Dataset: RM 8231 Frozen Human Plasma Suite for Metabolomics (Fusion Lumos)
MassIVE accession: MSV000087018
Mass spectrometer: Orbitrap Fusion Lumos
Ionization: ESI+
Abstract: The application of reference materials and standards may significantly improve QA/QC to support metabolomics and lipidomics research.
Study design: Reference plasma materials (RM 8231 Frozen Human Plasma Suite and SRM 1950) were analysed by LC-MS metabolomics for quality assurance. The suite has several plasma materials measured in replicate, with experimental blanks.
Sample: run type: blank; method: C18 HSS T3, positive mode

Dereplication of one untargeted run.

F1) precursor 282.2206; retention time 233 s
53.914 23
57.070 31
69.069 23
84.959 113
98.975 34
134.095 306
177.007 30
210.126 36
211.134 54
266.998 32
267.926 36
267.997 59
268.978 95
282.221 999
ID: The ion is C20H28N+. (p = 0.98).
Structure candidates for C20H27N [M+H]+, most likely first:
  N-phenyl-4-(2,4,4-trimethylpentan-2-yl)aniline, CC(C)(C)CC(C)(C)c1ccc(Nc2ccccc2)cc1, p=0.14
  DBDPA, CC(C)(C)c1ccc(Nc2ccc(C(C)(C)C)cc2)cc1, p=0.04
  something else, p=0.82
Peaks:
  282.221 = C20H28N+ precursor
  211.134 = C15H17N+•
  210.126 = C15H16N+
  134.095 = C9H12N+
  69.069 = C5H9+
  57.070 = C4H9+

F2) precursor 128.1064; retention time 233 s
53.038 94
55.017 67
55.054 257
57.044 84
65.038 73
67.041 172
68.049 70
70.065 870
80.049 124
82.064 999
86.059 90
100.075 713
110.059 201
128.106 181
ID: The ion is C7H14NO+. (p = 0.92).
Peaks:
  128.106 = C7H14NO+ precursor
  100.075 = C5H10NO+
  86.059 = C4H8NO+
  82.064 = C5H8N+
  80.049 = C5H6N+
  70.065 = C4H8N+
  68.049 = C4H6N+
  65.038 = C5H5+
  55.054 = C4H7+
  55.017 = C3H3O+
  53.038 = C4H5+

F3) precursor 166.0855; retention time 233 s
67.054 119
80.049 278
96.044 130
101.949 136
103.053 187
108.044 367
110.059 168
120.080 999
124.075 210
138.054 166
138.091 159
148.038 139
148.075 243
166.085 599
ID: The ion is C9H12NO2+. (p = 0.99).
Structure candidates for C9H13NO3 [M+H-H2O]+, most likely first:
  CC(O)Cn1c(C=O)ccc1CO (in silico), p=0.13
  2-hydroxy-1-[1-(2-hydroxypropyl)pyrrol-2-yl]ethanone, CC(O)Cn1cccc1C(=O)CO, p=0.05
  something else, p=0.82
Peaks:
  166.085 = C9H12NO2+ precursor
  148.075 = C9H10NO+
  138.091 = C8H12NO+
  138.054 = C7H8NO2+
  124.075 = C7H10NO+
  120.080 = C8H10N+
  110.059 = C6H8NO+
  108.044 = C6H6NO+
  103.053 = C8H7+
  96.044 = C5H6NO+
  80.049 = C5H6N+
  67.054 = C5H7+

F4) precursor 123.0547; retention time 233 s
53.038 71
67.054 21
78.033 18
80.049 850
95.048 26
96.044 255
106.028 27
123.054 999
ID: C6H6N2O, seen as [M+H]+. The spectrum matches Nicotinamide, NC(=O)c1cccnc1 (MSI level 2). A positional isomer or stereoisomer could give the same spectrum.
Peaks:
  123.054 = C6H7N2O+ precursor
  106.028 = C6H4NO+
  96.044 = C5H6NO+
  80.049 = C5H6N+
  78.033 = C5H4N+
  53.038 = C4H5+

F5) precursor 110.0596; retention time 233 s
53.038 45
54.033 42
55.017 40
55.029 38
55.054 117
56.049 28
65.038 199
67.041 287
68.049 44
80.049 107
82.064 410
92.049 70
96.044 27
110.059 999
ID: The ion is C6H8NO+. May be an in-source fragment. (p = 1.00).
Peaks:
  110.059 = C6H8NO+ precursor
  96.044 = C5H6NO+
  92.049 = C6H6N+
  82.064 = C5H8N+
  80.049 = C5H6N+
  68.049 = C4H6N+
  65.038 = C5H5+
  56.049 = C3H6N+
  55.054 = C4H7+
  55.017 = C3H3O+
  54.033 = C3H4N+
  53.038 = C4H5+
